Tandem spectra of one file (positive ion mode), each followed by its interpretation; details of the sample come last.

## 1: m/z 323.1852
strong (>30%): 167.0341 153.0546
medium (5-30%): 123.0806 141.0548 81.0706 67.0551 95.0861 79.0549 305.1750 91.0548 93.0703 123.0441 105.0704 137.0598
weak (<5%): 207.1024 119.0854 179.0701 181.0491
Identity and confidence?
C18H27O5+; most likely C18H26O5 as [M+H]+. No structure assigned. (p = 0.90). Energy setting: 27.5.

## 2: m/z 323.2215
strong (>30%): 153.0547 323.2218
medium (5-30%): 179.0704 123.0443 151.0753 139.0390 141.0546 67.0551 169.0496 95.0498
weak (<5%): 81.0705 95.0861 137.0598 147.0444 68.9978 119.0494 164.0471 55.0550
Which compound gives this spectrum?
C19H31O4+; most likely C19H30O4 as [M+H]+. No structure assigned. Likely class: Organooxygen compounds. (p = 0.99). Energy setting: 27.5.
Structure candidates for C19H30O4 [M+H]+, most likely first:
- CCCCCCCCCCCC(=O)c1c(O)cc(O)cc1OC (in silico) 0.19
- CCCCCCCCCCCC(=O)c1c(OC)ccc(O)c1O (in silico) 0.03
- not listed 0.78

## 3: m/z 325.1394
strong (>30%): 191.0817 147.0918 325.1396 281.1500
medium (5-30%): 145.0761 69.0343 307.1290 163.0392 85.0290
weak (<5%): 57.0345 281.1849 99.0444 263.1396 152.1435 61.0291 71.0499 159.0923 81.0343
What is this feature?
C15H21N2O6+; most likely C15H20N2O6 as [M+H]+. No structure assigned. (p = 0.73). Energy setting: 27.5.
Structure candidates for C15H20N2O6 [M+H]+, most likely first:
- Quinoxalinedione + 2Methyl +, Cc1cc2[nH]c(=O)c(=O)n(CC(O)C(O)C(O)CO)c2cc1C 0.20
- Cc1cc2nc(C(=O)O)n(CC(O)C(O)C(O)CO)c2cc1C (in silico) 0.16
- not listed 0.64

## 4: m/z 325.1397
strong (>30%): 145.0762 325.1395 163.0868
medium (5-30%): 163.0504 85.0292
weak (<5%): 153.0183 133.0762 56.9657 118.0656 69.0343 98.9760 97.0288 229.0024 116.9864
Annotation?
C15H21N2O6+; most likely C15H20N2O6 as [M+H]+. No structure assigned. Likely class: Organooxygen compounds. (p = 0.97). Energy setting: 27.5.
Structure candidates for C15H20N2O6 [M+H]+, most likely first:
- Cc1ccc2nc(COC3OC(CO)C(O)C(O)C3O)[nH]c2c1 (in silico) 0.14
- not listed 0.86

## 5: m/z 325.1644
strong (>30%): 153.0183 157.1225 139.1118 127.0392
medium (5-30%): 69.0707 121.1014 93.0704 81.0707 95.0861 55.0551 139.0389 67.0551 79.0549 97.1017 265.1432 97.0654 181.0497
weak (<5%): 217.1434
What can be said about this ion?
C17H25O6+; most likely C17H24O6 as [M+H]+. No structure assigned. (p = 0.98). Energy setting: 27.5.

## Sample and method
Organism listed for the study: Syzygium hancei
Instrument: Q Exactive
Title: Reference metabolome of Syzygium hancei, several tissues, redundant spectra removed
